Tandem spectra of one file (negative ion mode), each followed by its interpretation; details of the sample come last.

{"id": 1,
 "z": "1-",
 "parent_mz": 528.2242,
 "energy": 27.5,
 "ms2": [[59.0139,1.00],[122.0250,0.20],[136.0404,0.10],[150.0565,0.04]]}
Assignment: Best ion formula, uncertain: C28H34NO9-. (p = 0.59).
Assigned peaks: m/z 59.0139 C2H3O2-; m/z 122.0250 C6H4NO2-; m/z 136.0404 C7H6NO2-

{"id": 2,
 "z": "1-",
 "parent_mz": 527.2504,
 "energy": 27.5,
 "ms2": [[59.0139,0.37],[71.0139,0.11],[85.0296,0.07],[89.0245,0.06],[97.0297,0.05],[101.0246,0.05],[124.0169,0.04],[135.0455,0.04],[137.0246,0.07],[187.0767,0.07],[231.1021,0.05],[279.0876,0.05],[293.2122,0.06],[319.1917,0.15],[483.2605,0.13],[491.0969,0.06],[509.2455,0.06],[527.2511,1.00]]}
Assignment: C26H39O11-; most likely C26H40O11 as [M-H]-. No structure assigned. (p = 0.97).
Assigned peaks: m/z 59.0139 C2H3O2-; m/z 71.0139 C3H3O2-; m/z 85.0296 C4H5O2-; m/z 89.0245 C3H5O3-; m/z 97.0297 C5H5O2-; m/z 101.0246 C4H5O3-; m/z 124.0169 C6H4O3-•; m/z 135.0455 C8H7O2-; m/z 137.0246 C7H5O3-; m/z 187.0767 C12H11O2-; m/z 231.1021 C14H15O3-; m/z 279.0876 C14H15O6-; m/z 293.2122 C18H29O3-; m/z 319.1917 C19H27O4-; m/z 483.2605 C25H39O9- loss of CO2; m/z 527.2511 C26H39O11- (precursor)

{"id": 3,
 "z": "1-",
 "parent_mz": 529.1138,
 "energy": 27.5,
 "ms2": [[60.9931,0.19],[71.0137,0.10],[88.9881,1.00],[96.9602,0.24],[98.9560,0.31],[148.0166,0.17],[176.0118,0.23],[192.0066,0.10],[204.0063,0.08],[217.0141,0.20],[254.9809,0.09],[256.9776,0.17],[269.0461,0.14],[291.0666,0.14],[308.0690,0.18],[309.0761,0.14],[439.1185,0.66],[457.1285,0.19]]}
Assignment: C29H21O10-; most likely C29H22O10 as [M-H]-. No structure assigned. (p = 0.97).
Assigned peaks: m/z 60.9931 CHO3-; m/z 71.0137 C3H3O2-; m/z 88.9881 C2HO4-; m/z 269.0461 C15H9O5-; m/z 291.0666 C18H11O4-; m/z 308.0690 C18H12O5-•; m/z 439.1185 C27H19O6- loss of C2H2O4; m/z 457.1285 C27H21O7- loss of C2O3

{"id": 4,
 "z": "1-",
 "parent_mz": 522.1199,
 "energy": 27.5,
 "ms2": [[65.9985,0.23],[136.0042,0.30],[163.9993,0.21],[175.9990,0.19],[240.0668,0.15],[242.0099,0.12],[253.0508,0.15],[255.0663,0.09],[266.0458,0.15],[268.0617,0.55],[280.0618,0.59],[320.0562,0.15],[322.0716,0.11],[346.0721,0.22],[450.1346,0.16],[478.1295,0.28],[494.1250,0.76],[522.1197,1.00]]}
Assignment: Best formula C30H21NO8 as [M-H]-; not identified further.
Assigned peaks: m/z 65.9985 C3NO-; m/z 240.0668 C14H10NO3-; m/z 253.0508 C15H9O4-; m/z 255.0663 C15H11O4-; m/z 266.0458 C15H8NO4-; m/z 268.0617 C15H10NO4-; m/z 280.0618 C16H10NO4-; m/z 320.0562 C18H10NO5-; m/z 322.0716 C18H12NO5-; m/z 346.0721 C20H12NO5- loss of C10H8O3; m/z 450.1346 C28H20NO5- loss of C2O3; m/z 478.1295 C29H20NO6- loss of CO2; m/z 494.1250 C29H20NO7- loss of CO; m/z 522.1197 C30H20NO8- (precursor)

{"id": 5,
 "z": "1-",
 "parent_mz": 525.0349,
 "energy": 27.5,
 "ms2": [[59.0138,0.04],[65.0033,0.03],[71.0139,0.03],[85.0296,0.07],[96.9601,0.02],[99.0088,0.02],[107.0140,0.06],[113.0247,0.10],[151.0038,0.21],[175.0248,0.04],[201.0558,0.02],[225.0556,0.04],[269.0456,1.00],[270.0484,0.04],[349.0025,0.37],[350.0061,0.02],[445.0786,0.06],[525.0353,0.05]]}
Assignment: C21H17O14S-; most likely C21H18O14S as [M-H]-. No structure assigned. (p = 0.99).
Chance of each structure for C21H18O14S [M-H]-: O=C(O)C1OC(Oc2cc(O)c3c(=O)cc(-c4ccc(OS(=O)(=O)O)cc4)oc3c2)C(O)C(O)C1O 0.42; O=C(O)C1OC(Oc2cc(O)c3c(=O)c(-c4ccc(OS(=O)(=O)O)cc4)coc3c2)C(O)C(O)C1O 0.04; O=C(O)C1OC(Oc2ccc(-c3cc(=O)c4c(O)cc(OS(=O)(=O)O)cc4o3)cc2)C(O)C(O)C1O (in silico) 0.03; O=C(O)C1OC(Oc2cc(O)c3c(=O)cc(-c4ccccc4OS(=O)(=O)O)oc3c2)C(O)C(O)C1O (in silico) 0.03; other 0.48
Assigned peaks: m/z 85.0296 C4H5O2-; m/z 113.0247 C5H5O3-; m/z 175.0248 C6H7O6-; m/z 269.0456 C15H9O5-; m/z 349.0025 C15H9O8S- loss of C6H8O6; m/z 445.0786 C21H17O11- loss of SO3; m/z 525.0353 C21H17O14S- (precursor)

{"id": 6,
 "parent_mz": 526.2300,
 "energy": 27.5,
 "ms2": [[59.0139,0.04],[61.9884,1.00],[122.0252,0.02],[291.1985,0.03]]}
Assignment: Not annotated.

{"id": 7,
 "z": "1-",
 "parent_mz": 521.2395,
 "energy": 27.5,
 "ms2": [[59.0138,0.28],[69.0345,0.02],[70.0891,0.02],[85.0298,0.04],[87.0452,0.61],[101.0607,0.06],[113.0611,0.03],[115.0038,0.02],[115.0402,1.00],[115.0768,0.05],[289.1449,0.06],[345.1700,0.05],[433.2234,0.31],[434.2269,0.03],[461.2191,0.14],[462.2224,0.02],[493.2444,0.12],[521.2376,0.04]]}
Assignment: The ion is C27H37O10-. (p = 0.99).
Assigned peaks: m/z 59.0138 C2H3O2-; m/z 85.0298 C4H5O2-; m/z 87.0452 C4H7O2-; m/z 101.0607 C5H9O2-; m/z 115.0402 C5H7O3-; m/z 115.0768 C6H11O2-; m/z 289.1449 C17H21O4-; m/z 345.1700 C20H25O5- loss of C7H12O5; m/z 433.2234 C24H33O7- loss of C3H4O3; m/z 461.2191 C25H33O8- loss of C2H4O2; m/z 493.2444 C26H37O9- loss of CO; m/z 521.2376 C27H37O10- (precursor)

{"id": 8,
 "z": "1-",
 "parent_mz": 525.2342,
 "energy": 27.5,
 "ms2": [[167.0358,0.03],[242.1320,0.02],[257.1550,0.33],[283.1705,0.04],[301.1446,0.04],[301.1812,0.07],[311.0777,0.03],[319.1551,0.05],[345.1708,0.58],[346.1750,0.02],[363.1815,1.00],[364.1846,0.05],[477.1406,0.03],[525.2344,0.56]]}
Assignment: C26H37O11-; most likely C26H38O11 as [M-H]-. No structure assigned. Likely class: Prenol lipids. (p = 0.97).
Assigned peaks: m/z 257.1550 C17H21O2-; m/z 283.1705 C19H23O2-; m/z 301.1446 C18H21O4-; m/z 301.1812 C19H25O3-; m/z 319.1551 C18H23O5-; m/z 345.1708 C20H25O5- loss of C6H12O6; m/z 363.1815 C20H27O6- loss of C6H10O5; m/z 525.2344 C26H37O11- (precursor)

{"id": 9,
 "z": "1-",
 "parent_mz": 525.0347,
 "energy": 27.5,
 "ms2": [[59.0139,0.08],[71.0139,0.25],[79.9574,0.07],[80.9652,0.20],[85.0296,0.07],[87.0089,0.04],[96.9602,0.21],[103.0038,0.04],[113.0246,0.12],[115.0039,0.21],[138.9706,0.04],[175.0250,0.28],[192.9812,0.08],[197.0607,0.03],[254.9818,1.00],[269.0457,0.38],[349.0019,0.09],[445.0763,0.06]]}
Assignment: The ion is C21H17O14S-. Likely class: Flavonoids. (p = 0.99).
Assigned peaks: m/z 59.0139 C2H3O2-; m/z 71.0139 C3H3O2-; m/z 80.9652 HO3S-; m/z 85.0296 C4H5O2-; m/z 87.0089 C3H3O3-; m/z 96.9602 HO4S-; m/z 113.0246 C5H5O3-; m/z 115.0039 C4H3O4-; m/z 175.0250 C6H7O6-; m/z 192.9812 C5H5O6S-; m/z 254.9818 C6H7O9S-; m/z 269.0457 C15H9O5-; m/z 349.0019 C15H9O8S- loss of C6H8O6

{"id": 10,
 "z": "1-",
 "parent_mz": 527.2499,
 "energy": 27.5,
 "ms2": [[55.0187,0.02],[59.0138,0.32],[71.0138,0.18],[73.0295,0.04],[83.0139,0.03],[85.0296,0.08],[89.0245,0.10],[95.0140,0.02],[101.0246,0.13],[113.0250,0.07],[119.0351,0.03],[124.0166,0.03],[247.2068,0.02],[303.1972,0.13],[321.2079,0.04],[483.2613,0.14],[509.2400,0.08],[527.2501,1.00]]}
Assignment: C26H39O11-; most likely C26H40O11 as [M-H]-. No structure assigned. (p = 0.83).
Assigned peaks: m/z 55.0187 C3H3O-; m/z 59.0138 C2H3O2-; m/z 71.0138 C3H3O2-; m/z 73.0295 C3H5O2-; m/z 83.0139 C4H3O2-; m/z 85.0296 C4H5O2-; m/z 89.0245 C3H5O3-; m/z 95.0140 C5H3O2-; m/z 101.0246 C4H5O3-; m/z 113.0250 C5H5O3-; m/z 119.0351 C4H7O4-; m/z 247.2068 C17H27O-; m/z 303.1972 C19H27O3-; m/z 321.2079 C19H29O4-; m/z 483.2613 C25H39O9- loss of CO2; m/z 509.2400 C26H37O10- loss of H2O; m/z 527.2501 C26H39O11- (precursor)

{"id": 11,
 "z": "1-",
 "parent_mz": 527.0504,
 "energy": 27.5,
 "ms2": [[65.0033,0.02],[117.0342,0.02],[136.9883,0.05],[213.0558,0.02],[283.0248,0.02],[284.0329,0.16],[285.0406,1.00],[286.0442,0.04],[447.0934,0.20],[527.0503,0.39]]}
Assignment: C21H19O14S-; most likely C21H20O14S as [M-H]-. No structure assigned. Likely class: Flavonoids. (p = 0.97).
Assigned peaks: m/z 284.0329 C15H8O6-•; m/z 285.0406 C15H9O6-; m/z 447.0934 C21H19O11- loss of SO3; m/z 527.0503 C21H19O14S- (precursor)

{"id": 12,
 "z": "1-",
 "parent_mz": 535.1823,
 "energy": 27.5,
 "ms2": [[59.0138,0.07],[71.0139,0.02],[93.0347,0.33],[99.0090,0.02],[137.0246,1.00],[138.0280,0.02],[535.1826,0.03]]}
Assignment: C26H31O12-; most likely C26H32O12 as [M-H]-. No structure assigned. (p = 0.99).
Assigned peaks: m/z 59.0138 C2H3O2-; m/z 93.0347 C6H5O-; m/z 137.0246 C7H5O3-; m/z 535.1826 C26H31O12- (precursor)

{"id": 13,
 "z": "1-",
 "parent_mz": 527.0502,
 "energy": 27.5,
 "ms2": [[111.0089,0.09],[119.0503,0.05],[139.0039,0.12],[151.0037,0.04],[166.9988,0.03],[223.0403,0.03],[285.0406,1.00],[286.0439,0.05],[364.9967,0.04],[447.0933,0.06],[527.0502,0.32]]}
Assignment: C21H19O14S-; most likely C21H20O14S as [M-H]-. No structure assigned. Likely class: Flavonoids. (p = 0.98).
Assigned peaks: m/z 111.0089 C5H3O3-; m/z 119.0503 C8H7O-; m/z 285.0406 C15H9O6-; m/z 364.9967 C15H9O9S- loss of C6H10O5; m/z 447.0933 C21H19O11- loss of SO3; m/z 527.0502 C21H19O14S- (precursor)

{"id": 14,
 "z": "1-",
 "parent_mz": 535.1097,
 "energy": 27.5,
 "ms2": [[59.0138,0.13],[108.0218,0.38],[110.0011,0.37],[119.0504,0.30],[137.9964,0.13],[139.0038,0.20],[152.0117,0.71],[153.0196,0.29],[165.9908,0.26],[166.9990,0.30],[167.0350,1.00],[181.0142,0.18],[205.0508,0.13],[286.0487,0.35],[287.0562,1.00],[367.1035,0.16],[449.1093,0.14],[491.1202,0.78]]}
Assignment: C24H23O14-; most likely C24H24O14 as [M-H]-. No structure assigned. (p = 0.99).
Assigned peaks: m/z 59.0138 C2H3O2-; m/z 108.0218 C6H4O2-•; m/z 119.0504 C8H7O-; m/z 152.0117 C7H4O4-•; m/z 153.0196 C7H5O4-; m/z 167.0350 C8H7O4-; m/z 181.0142 C8H5O5-; m/z 205.0508 C11H9O4-; m/z 286.0487 C15H10O6-•; m/z 287.0562 C15H11O6-; m/z 367.1035 C17H19O9- loss of C7H4O5; m/z 449.1093 C21H21O11- loss of C3H2O3; m/z 491.1202 C23H23O12- loss of CO2

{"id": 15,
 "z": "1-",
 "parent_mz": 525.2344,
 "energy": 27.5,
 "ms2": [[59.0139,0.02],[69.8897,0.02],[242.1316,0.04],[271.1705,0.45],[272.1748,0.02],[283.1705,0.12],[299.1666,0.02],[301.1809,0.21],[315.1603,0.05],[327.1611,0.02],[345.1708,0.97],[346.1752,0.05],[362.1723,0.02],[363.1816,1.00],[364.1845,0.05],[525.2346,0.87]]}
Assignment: C26H37O11-; most likely C26H38O11 as [M-H]-. No structure assigned. Likely class: Prenol lipids. (p = 0.97).
Assigned peaks: m/z 271.1705 C18H23O2-; m/z 283.1705 C19H23O2-; m/z 301.1809 C19H25O3-; m/z 315.1603 C19H23O4-; m/z 345.1708 C20H25O5- loss of C6H12O6; m/z 363.1816 C20H27O6- loss of C6H10O5; m/z 525.2346 C26H37O11- (precursor)

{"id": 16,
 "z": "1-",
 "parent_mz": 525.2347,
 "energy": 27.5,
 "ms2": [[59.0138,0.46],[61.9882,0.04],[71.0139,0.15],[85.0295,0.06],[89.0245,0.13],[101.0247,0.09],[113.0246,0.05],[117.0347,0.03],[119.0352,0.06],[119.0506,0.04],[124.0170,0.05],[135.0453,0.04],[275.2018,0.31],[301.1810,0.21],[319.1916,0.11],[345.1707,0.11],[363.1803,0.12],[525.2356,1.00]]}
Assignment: C26H37O11-; most likely C26H38O11 as [M-H]-. No structure assigned. (p = 0.98).
Assigned peaks: m/z 59.0138 C2H3O2-; m/z 71.0139 C3H3O2-; m/z 85.0295 C4H5O2-; m/z 89.0245 C3H5O3-; m/z 101.0247 C4H5O3-; m/z 113.0246 C5H5O3-; m/z 117.0347 C8H5O-; m/z 119.0352 C4H7O4-; m/z 119.0506 C8H7O-; m/z 124.0170 C6H4O3-•; m/z 135.0453 C8H7O2-; m/z 275.2018 C18H27O2-; m/z 301.1810 C19H25O3-; m/z 319.1916 C19H27O4-; m/z 345.1707 C20H25O5- loss of C6H12O6; m/z 525.2356 C26H37O11- (precursor)

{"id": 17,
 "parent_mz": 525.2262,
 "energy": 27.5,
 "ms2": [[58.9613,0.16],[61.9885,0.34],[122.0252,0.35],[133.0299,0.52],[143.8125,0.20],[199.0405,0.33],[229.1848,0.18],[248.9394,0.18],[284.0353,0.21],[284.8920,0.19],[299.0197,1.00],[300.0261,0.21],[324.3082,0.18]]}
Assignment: Not annotated.

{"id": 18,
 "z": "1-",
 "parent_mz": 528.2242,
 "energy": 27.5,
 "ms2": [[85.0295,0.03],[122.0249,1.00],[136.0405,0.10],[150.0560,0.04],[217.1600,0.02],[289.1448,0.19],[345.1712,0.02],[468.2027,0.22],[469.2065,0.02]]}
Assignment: The ion is C28H34NO9-. Likely class: Prenol lipids. (p = 0.98).
Assigned peaks: m/z 122.0249 C6H4NO2-; m/z 136.0405 C7H6NO2-; m/z 150.0560 C8H8NO2-; m/z 289.1448 C17H21O4-; m/z 468.2027 C26H30NO7- loss of C2H4O2

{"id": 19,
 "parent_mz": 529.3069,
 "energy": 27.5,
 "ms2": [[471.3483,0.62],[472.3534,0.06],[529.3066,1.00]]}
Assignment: No annotation.

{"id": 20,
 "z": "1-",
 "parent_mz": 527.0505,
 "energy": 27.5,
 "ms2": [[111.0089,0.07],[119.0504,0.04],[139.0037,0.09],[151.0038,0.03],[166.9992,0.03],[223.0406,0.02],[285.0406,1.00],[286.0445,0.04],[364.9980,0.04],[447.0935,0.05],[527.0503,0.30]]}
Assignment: C21H19O14S-; most likely C21H20O14S as [M-H]-. No structure assigned. Likely class: Flavonoids. (p = 0.98).
Assigned peaks: m/z 111.0089 C5H3O3-; m/z 285.0406 C15H9O6-; m/z 447.0935 C21H19O11- loss of SO3; m/z 527.0503 C21H19O14S- (precursor)

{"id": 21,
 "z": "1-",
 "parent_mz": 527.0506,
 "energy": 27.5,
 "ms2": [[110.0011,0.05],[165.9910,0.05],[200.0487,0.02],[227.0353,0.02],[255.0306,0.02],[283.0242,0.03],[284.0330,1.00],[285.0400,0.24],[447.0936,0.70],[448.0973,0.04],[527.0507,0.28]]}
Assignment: C21H19O14S-; most likely C21H20O14S as [M-H]-. No structure assigned. Likely class: Flavonoids. (p = 1.00).
Assigned peaks: m/z 284.0330 C15H8O6-•; m/z 285.0400 C15H9O6-; m/z 447.0936 C21H19O11- loss of SO3; m/z 527.0507 C21H19O14S- (precursor)

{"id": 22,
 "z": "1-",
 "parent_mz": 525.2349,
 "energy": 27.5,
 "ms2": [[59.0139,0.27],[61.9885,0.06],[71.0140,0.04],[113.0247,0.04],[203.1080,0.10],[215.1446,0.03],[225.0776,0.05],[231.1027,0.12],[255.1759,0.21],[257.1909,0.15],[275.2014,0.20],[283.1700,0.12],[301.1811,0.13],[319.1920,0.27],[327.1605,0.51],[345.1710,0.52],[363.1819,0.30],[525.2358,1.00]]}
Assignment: The ion is C26H37O11-. (p = 1.00).
Assigned peaks: m/z 59.0139 C2H3O2-; m/z 71.0140 C3H3O2-; m/z 113.0247 C5H5O3-; m/z 203.1080 C13H15O2-; m/z 215.1446 C15H19O-; m/z 225.0776 C11H13O5-; m/z 231.1027 C14H15O3-; m/z 255.1759 C18H23O-; m/z 257.1909 C18H25O-; m/z 275.2014 C18H27O2-; m/z 283.1700 C19H23O2-; m/z 301.1811 C19H25O3-; m/z 319.1920 C19H27O4-; m/z 327.1605 C20H23O4- loss of C6H14O7; m/z 345.1710 C20H25O5- loss of C6H12O6; m/z 363.1819 C20H27O6- loss of C6H10O5; m/z 525.2358 C26H37O11- (precursor)

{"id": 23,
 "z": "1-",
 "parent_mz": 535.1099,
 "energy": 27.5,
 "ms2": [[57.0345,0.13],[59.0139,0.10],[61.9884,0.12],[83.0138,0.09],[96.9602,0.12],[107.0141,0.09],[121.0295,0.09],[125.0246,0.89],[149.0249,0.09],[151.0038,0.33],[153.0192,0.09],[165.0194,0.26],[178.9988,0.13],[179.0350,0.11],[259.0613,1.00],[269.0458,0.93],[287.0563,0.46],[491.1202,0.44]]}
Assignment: The ion is C24H23O14-. Likely class: Flavonoids. (p = 1.00).
Assigned peaks: m/z 57.0345 C3H5O-; m/z 59.0139 C2H3O2-; m/z 83.0138 C4H3O2-; m/z 121.0295 C7H5O2-; m/z 125.0246 C6H5O3-; m/z 149.0249 C8H5O3-; m/z 153.0192 C7H5O4-; m/z 165.0194 C8H5O4-; m/z 179.0350 C9H7O4-; m/z 259.0613 C14H11O5-; m/z 269.0458 C15H9O5-; m/z 287.0563 C15H11O6-; m/z 491.1202 C23H23O12- loss of CO2

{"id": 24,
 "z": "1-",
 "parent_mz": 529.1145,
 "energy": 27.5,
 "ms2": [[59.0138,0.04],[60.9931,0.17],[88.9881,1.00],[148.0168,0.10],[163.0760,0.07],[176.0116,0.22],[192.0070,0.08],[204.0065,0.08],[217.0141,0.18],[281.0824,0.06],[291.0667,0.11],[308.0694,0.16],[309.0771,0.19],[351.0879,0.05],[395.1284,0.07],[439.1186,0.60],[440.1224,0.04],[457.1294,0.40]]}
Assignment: The ion is C29H21O10-. (p = 0.99).
Assigned peaks: m/z 59.0138 C2H3O2-; m/z 60.9931 CHO3-; m/z 88.9881 C2HO4-; m/z 163.0760 C10H11O2-; m/z 281.0824 C17H13O4-; m/z 291.0667 C18H11O4-; m/z 308.0694 C18H12O5-•; m/z 309.0771 C18H13O5-; m/z 351.0879 C20H15O6- loss of C9H6O4; m/z 395.1284 C26H19O4- loss of C3H2O6; m/z 439.1186 C27H19O6- loss of C2H2O4; m/z 457.1294 C27H21O7- loss of C2O3

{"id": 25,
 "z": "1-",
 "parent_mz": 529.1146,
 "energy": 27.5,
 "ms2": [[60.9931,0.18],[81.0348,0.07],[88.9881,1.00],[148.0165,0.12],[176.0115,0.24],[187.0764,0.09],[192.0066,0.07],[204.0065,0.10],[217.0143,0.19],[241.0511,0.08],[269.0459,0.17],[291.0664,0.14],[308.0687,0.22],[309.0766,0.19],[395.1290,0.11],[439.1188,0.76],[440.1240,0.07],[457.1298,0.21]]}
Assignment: C29H21O10-; most likely C29H22O10 as [M-H]-. No structure assigned. (p = 0.98).
Assigned peaks: m/z 60.9931 CHO3-; m/z 81.0348 C5H5O-; m/z 88.9881 C2HO4-; m/z 187.0764 C12H11O2-; m/z 241.0511 C14H9O4-; m/z 269.0459 C15H9O5-; m/z 291.0664 C18H11O4-; m/z 308.0687 C18H12O5-•; m/z 309.0766 C18H13O5-; m/z 395.1290 C26H19O4- loss of C3H2O6; m/z 439.1188 C27H19O6- loss of C2H2O4; m/z 457.1298 C27H21O7- loss of C2O3

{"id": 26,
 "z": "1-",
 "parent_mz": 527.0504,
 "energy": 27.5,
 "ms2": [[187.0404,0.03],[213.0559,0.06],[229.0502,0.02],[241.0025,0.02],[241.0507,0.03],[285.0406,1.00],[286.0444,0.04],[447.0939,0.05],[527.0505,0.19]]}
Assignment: C21H19O14S-; most likely C21H20O14S as [M-H]-. No structure assigned. Likely class: Flavonoids. (p = 0.99).
Assigned peaks: m/z 213.0559 C13H9O3-; m/z 285.0406 C15H9O6-; m/z 447.0939 C21H19O11- loss of SO3; m/z 527.0505 C21H19O14S- (precursor)

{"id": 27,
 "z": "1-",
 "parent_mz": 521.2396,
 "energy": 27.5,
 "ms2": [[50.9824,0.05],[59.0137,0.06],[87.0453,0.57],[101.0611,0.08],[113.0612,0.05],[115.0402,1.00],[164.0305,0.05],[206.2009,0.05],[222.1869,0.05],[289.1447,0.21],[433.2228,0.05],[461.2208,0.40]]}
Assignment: The ion is C27H37O10-. (p = 0.99).
Assigned peaks: m/z 59.0137 C2H3O2-; m/z 87.0453 C4H7O2-; m/z 101.0611 C5H9O2-; m/z 113.0612 C6H9O2-; m/z 115.0402 C5H7O3-; m/z 289.1447 C17H21O4-; m/z 433.2228 C24H33O7- loss of C3H4O3

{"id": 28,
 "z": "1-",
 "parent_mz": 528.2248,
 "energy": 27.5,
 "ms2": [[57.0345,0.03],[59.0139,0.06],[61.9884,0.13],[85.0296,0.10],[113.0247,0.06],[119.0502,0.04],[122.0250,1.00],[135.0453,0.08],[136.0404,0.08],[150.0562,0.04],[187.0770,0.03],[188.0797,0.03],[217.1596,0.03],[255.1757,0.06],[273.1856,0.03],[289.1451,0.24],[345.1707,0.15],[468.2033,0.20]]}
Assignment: The ion is C28H34NO9-. Likely class: Prenol lipids. (p = 0.98).
Assigned peaks: m/z 59.0139 C2H3O2-; m/z 85.0296 C4H5O2-; m/z 113.0247 C5H5O3-; m/z 122.0250 C6H4NO2-; m/z 135.0453 C8H7O2-; m/z 136.0404 C7H6NO2-; m/z 255.1757 C18H23O-; m/z 289.1451 C17H21O4-; m/z 345.1707 C20H25O5- loss of C8H9NO4; m/z 468.2033 C26H30NO7- loss of C2H4O2

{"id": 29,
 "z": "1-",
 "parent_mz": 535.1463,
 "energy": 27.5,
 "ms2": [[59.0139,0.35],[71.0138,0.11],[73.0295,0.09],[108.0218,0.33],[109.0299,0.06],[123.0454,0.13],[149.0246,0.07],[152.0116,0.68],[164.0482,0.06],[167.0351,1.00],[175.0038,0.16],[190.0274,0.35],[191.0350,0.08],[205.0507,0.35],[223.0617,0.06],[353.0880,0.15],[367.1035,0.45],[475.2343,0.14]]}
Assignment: The ion is C25H27O13-. (p = 1.00).
Assigned peaks: m/z 59.0139 C2H3O2-; m/z 71.0138 C3H3O2-; m/z 73.0295 C3H5O2-; m/z 108.0218 C6H4O2-•; m/z 109.0299 C6H5O2-; m/z 123.0454 C7H7O2-; m/z 149.0246 C8H5O3-; m/z 152.0116 C7H4O4-•; m/z 167.0351 C8H7O4-; m/z 190.0274 C10H6O4-•; m/z 191.0350 C10H7O4-; m/z 205.0507 C11H9O4-; m/z 223.0617 C11H11O5-; m/z 353.0880 C16H17O9- loss of C9H10O4; m/z 367.1035 C17H19O9- loss of C8H8O4

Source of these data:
Organism listed for the study: Scutellaria barbata
Instrument: Q Exactive
Title: Reference metabolome of Scutellaria barbata, several tissues, redundant spectra removed
